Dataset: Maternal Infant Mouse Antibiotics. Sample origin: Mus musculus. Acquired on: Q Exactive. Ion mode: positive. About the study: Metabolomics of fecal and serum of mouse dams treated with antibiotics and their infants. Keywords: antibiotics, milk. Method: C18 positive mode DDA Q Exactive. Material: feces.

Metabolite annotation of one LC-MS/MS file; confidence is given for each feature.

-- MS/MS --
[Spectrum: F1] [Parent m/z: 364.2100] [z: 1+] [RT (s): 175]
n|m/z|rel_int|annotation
1|57.0704|8.4|C4H9+
2|67.0547|8.1|C5H7+
3|69.0703|8.3|C5H9+
4|81.0702|22.0|C6H9+
5|83.0858|7.1|C6H11+
6|86.0966|7.9|C5H12N+
7|93.0700|12.6|C7H9+
8|95.0856|9.0|C7H11+
9|97.0649|8.2|C6H9O+
10|99.0806|10.9|C6H11O+
11|105.0699|6.8|C8H9+
12|107.0856|9.2|C8H11+
13|109.0649|8.0|C7H9O+
14|109.1014|6.9|C8H13+
15|119.0859|7.8|C9H11+
16|121.0650|13.3|C8H9O+
17|121.1013|9.4|C9H13+
18|123.0807|8.7|C8H11O+
19|125.0963|8.4|C8H13O+
20|126.0220|9.1|
21|133.1014|7.4|C10H13+
22|137.0963|9.3|C9H13O+
23|145.1014|6.5|C11H13+
24|251.1258|17.7|C12H20NaO4+
25|293.2113|6.7|C18H29O3+ loss of H2NNaO2
26|333.1087|17.2|
27|346.1995|25.7|C18H29NNaO4+ loss of H2O
28|364.2100|100.0|C18H31NNaO5+ precursor
Interpretation: Ion C18H31NNaO5+, likely [M+Na]+ of C18H31NO5; structure open.

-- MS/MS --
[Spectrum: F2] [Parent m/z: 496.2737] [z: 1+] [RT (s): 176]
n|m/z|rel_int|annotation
1|70.0655|6.8|C4H8N+
2|81.0701|13.0|C6H9+
3|86.0966|12.6|C5H12N+
4|95.0492|6.7|C6H7O+
5|95.0857|10.7|C7H11+
6|105.0701|8.3|C8H9+
7|107.0857|12.9|C8H11+
8|116.0709|9.4|C5H10NO2+
9|121.1014|10.5|C9H13+
10|123.0806|9.3|C8H11O+
11|126.0222|100.0|C2H8NO3S+
12|126.0916|6.9|C7H12NO+
13|133.1013|11.7|C10H13+
14|145.1015|11.0|C11H13+
15|157.1016|7.0|C12H13+
16|159.1172|8.5|C12H15+
17|162.0918|8.2|C10H12NO+
18|166.0862|6.8|C9H12NO2+
19|180.1023|15.4|C10H14NO2+
20|181.0494|7.0|C9H9O4+
21|196.0273|15.4|C5H10NO5S+
22|206.0812|11.0|C11H12NO3+
23|208.0641|17.8|C7H14NO4S+
24|287.2013|8.3|C19H27O2+
25|293.2263|8.3|C22H29+
26|335.2372|14.0|C24H31O+
27|353.2478|10.2|C24H33O2+
28|478.2627|7.2|C26H40NO5S+ loss of H2O
Interpretation: The ion is C26H42NO6S+.

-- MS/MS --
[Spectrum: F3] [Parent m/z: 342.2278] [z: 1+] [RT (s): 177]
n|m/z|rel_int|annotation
1|79.0545|3.2|
2|81.0701|9.0|C6H9+
3|86.0966|10.6|
4|91.0543|4.4|C7H7+
5|93.0700|7.6|C7H9+
6|95.0856|8.2|C7H11+
7|105.0337|59.6|C7H5O+
8|105.0700|4.8|C8H9+
9|106.0370|3.4|
10|107.0857|5.8|C8H11+
11|109.1014|7.6|C8H13+
12|119.0858|4.4|C9H11+
13|121.1013|4.9|C9H13+
14|123.1169|3.6|
15|132.1021|10.6|
16|133.1014|11.5|C10H13+
17|145.1014|4.0|C11H13+
18|147.1170|8.4|C11H15+
19|149.0965|3.5|
20|163.0756|100.0|C10H11O2+
21|164.0791|6.5|
22|175.1123|5.5|C12H15O+
23|189.1642|3.2|
24|193.1225|3.3|
25|241.1953|3.3|
26|244.1377|3.8|
27|289.1801|3.2|
28|324.2179|3.9|
Interpretation: Ion C18H32NO5+, likely [M+NH4]+ of C18H28O5; structure open.
Chance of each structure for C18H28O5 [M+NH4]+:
  2-[2-(2-ethoxypropoxy)propoxy]propyl benzoate, CCOC(C)COC(C)COC(C)COC(=O)c1ccccc1 (0.24)
  CC(C)OCC(C)OCCOCC(C)OC(=O)c1ccccc1 (0.05)
  not listed (0.71)

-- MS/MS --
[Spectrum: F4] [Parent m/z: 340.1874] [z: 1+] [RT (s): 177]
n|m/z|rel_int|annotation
1|81.0702|2.9|
2|86.0966|2.1|
3|95.0857|2.1|
4|121.1013|2.5|
5|123.0443|2.2|
6|126.0916|2.0|
7|130.0654|3.4|
8|133.1012|2.1|
9|136.0759|10.7|C8H10NO+
10|145.1014|2.9|
11|164.0708|100.0|C9H10NO2+
12|165.0741|16.5|
13|182.0815|65.1|C9H12NO3+
14|183.0848|10.3|
15|197.1286|4.0|
16|243.1343|5.7|C11H19N2O4+ loss of C5H7NO
17|323.1608|3.8|
18|340.1871|3.8|C16H26N3O5+ precursor
Interpretation: Ion C16H26N3O5+; neutral C16H25N3O5, RDBE 6; structure open.

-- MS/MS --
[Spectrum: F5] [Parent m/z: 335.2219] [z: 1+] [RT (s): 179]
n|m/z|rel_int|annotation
1|69.0703|13.9|C5H9+
2|81.0701|40.7|C6H9+
3|91.0545|15.8|C7H7+
4|93.0700|26.5|C7H9+
5|95.0857|25.8|C7H11+
6|105.0701|15.2|C8H9+
7|107.0857|29.2|C8H11+
8|109.1014|26.8|C8H13+
9|111.0807|15.1|C7H11O+
10|119.0857|17.4|C9H11+
11|121.1013|31.5|C9H13+
12|123.1169|16.7|C9H15+
13|133.0650|31.6|C9H9O+
14|133.1014|29.5|C10H13+
15|135.1169|23.3|C10H15+
16|145.1014|36.6|C11H13+
17|147.1171|21.6|C11H15+
18|159.1171|33.7|C12H15+
19|165.0913|13.5|C10H13O2+
20|173.0809|29.5|C8H13O4+
21|173.1322|15.7|C13H17+
22|210.1128|53.0|
23|253.1954|45.9|C19H25+ loss of CH6O4
24|271.2060|20.3|C19H27O+ loss of CH2O2 + H2O
25|281.1903|28.0|C20H25O+ loss of 3 H2O
26|299.2010|100.0|C20H27O2+ loss of 2 H2O
27|300.2040|21.7|
28|317.2122|27.6|C20H29O3+ loss of H2O
Interpretation: The ion is C20H31O4+.
